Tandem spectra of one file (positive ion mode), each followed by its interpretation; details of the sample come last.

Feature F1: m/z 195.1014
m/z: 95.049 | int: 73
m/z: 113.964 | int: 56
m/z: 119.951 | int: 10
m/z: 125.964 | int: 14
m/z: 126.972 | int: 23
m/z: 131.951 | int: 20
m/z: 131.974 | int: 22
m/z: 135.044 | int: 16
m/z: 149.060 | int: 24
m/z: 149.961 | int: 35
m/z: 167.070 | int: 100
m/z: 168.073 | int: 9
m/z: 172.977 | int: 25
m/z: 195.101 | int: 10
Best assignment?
C11H15O3+; most likely C11H14O3 as [M+H]+. No structure assigned. Retention 4.8 min.
Chance of each structure for C11H14O3 [M+H]+: Ethyl 4-ethoxybenzoate, CCOC(=O)c1ccc(OCC)cc1 (46%); something else (54%)
Fragment ions: 95.049: C6H7O+; 135.044: C8H7O2+ loss of C3H8O; 149.060: C9H9O2+ loss of C2H6O; 167.070: C9H11O3+ loss of C2H4; 195.101: precursor

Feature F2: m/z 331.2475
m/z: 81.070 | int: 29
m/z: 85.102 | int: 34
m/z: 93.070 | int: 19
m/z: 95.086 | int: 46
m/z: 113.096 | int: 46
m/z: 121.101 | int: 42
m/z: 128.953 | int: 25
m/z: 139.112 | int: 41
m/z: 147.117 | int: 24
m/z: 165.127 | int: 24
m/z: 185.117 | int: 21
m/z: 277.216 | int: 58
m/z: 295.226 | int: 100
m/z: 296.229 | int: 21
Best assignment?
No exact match. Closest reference: FA 18:1;O2 ([M+H]+ 315.2530), shifted by +15.9949 (+O). Formula C18H34O5, [M+H]+. The link is tentative. Retention 4.4 min.
Fragment ions: 81.070: C6H9+; 85.102: C6H13+; 93.070: C7H9+; 95.086: C7H11+; 113.096: C7H13O+; 121.101: C9H13+; 139.112: C9H15O+; 147.117: C11H15+; 165.127: C11H17O+; 277.216: C18H29O2+ loss of 3 H2O; 295.226: C18H31O3+ loss of 2 H2O

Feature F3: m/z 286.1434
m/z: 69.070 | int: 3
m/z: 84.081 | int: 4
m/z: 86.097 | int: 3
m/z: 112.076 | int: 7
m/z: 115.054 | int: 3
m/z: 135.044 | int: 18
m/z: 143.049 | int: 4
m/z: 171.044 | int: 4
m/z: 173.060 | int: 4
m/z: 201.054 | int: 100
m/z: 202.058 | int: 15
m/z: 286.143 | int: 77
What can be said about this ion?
Putatively Piperine (C17H19NO3, [M+H]+): O=C(C=CC=Cc1ccc2c(c1)OCO2)N1CCCCC1 Regioisomers cannot be ruled out by MS2. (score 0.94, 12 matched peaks). Retention 4.6 min.
Fragment ions: 69.070: C5H9+; 84.081: C5H10N+ tetrahydropyridinium (piperidine type); 86.097: C5H12N+ from *N1CCCCC1; 112.076: C6H10NO+ from *C(=O)N1CCCCC1; 115.054: C9H7+; 135.044: C8H7O2+; 143.049: C10H7O+; 171.044: C11H7O2+; 173.060: C11H9O2+ from *C=CC=Cc1ccc2c(c1)OCO2; 201.054: C12H9O3+ from *C(=O)C=CC=Cc1ccc2c(c1)OCO2; 286.143: precursor

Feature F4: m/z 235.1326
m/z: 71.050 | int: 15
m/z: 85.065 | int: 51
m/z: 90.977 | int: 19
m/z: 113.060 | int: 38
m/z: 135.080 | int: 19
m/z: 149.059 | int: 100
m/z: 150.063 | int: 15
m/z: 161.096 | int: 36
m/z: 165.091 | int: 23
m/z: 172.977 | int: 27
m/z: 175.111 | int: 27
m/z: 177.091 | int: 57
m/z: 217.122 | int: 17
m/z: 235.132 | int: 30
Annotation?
Composition C14H19O3+; not identified further. Retention 4.5 min.
Fragment ions: 71.050: C4H7O+; 85.065: C5H9O+; 113.060: C6H9O2+; 135.080: C9H11O+; 149.059: C9H9O2+ loss of C5H10O; 161.096: C11H13O+ loss of C3H6O2; 165.091: C10H13O2+ loss of C4H6O; 175.111: C12H15O+ loss of C2H4O2; 177.091: C11H13O2+ loss of C3H6O; 217.122: C14H17O2+ loss of H2O; 235.132: precursor

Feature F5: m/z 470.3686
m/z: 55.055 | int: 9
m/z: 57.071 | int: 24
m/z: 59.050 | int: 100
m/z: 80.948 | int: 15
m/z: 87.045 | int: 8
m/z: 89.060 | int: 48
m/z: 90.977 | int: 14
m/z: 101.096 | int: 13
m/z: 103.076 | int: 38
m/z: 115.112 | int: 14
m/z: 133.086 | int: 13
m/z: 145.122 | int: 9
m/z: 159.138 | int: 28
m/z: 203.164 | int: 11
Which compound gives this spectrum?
C23H52NO8+; most likely C23H48O8 as [M+NH4]+. No structure assigned. Retention 4.7 min.
Chance of each structure for C23H48O8 [M+NH4]+: CCCCOCCCOCCOCCOCCOCCOCCOCCOCCCC (in silico) (8%); CCCCCOCCOCCOCCOCCOCCOCCOCCOCCCC (4%); something else (88%)
Fragment ions: 55.055: C4H7+; 57.071: C4H9+; 59.050: C3H7O+; 87.045: C4H7O2+; 89.060: C4H9O2+; 101.096: C6H13O+; 103.076: C5H11O2+; 115.112: C7H15O+; 133.086: C6H13O3+; 145.122: C8H17O2+; 159.138: C9H19O2+; 203.164: C11H23O3+

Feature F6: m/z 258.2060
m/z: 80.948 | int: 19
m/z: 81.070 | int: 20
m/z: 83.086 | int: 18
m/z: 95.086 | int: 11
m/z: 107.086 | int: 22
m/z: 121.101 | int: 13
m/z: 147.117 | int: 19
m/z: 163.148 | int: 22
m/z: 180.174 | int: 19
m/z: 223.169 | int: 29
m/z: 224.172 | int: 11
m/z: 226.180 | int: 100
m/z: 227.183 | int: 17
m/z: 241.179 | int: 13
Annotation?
Composition C14H28NO3+; not identified further. Retention 4.4 min.
Fragment ions: 81.070: C6H9+; 83.086: C6H11+; 95.086: C7H11+; 107.086: C8H11+; 121.101: C9H13+; 147.117: C11H15+; 163.148: C12H19+ loss of C2H9NO3; 180.174: C12H22N+ loss of C2H6O3; 223.169: C14H23O2+ loss of H2O + NH3; 226.180: C13H24NO2+ loss of CH4O; 241.179: C14H25O3+ loss of NH3

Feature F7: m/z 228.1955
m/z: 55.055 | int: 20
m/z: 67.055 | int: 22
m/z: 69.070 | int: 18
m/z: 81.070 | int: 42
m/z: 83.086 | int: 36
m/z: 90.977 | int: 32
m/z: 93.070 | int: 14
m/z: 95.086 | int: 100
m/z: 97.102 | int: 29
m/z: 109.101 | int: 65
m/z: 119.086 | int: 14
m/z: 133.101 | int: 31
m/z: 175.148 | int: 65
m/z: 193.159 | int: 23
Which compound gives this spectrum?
Composition C13H26NO2+; not identified further. Retention 4.5 min.
Fragment ions: 55.055: C4H7+; 67.055: C5H7+; 69.070: C5H9+; 81.070: C6H9+; 83.086: C6H11+; 93.070: C7H9+; 95.086: C7H11+; 97.102: C7H13+; 109.101: C8H13+; 119.086: C9H11+; 133.101: C10H13+ loss of C3H13NO2; 175.148: C13H19+ loss of 2 H2O + NH3; 193.159: C13H21O+ loss of H2O + NH3

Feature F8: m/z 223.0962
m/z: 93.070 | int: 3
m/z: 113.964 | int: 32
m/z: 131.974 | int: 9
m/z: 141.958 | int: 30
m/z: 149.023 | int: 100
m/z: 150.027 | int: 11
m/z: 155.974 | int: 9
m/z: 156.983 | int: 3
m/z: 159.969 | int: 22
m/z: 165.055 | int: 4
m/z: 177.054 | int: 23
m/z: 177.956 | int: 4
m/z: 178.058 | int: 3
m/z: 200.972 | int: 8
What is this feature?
Best structure, with high confidence: Diethyl phthalate, CCOC(=O)c1ccccc1C(=O)OCC (C12H14O4, [M+H]+). Retention 4.4 min.
Chance of each structure for C12H14O4 [M+H]+: Diethyl phthalate, CCOC(=O)c1ccccc1C(=O)OCC (95%); something else (5%)
Fragment ions: 149.023: C8H5O3+ loss of C4H10O; 177.054: C10H9O3+ loss of C2H6O

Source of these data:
Source: Homo sapiens
Mass spectrometer: Q Exactive
Study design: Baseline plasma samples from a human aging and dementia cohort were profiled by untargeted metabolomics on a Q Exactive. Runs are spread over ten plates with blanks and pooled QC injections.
Sample metadata: material: blood plasma
Title: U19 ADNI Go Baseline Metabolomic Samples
Tags: plasma
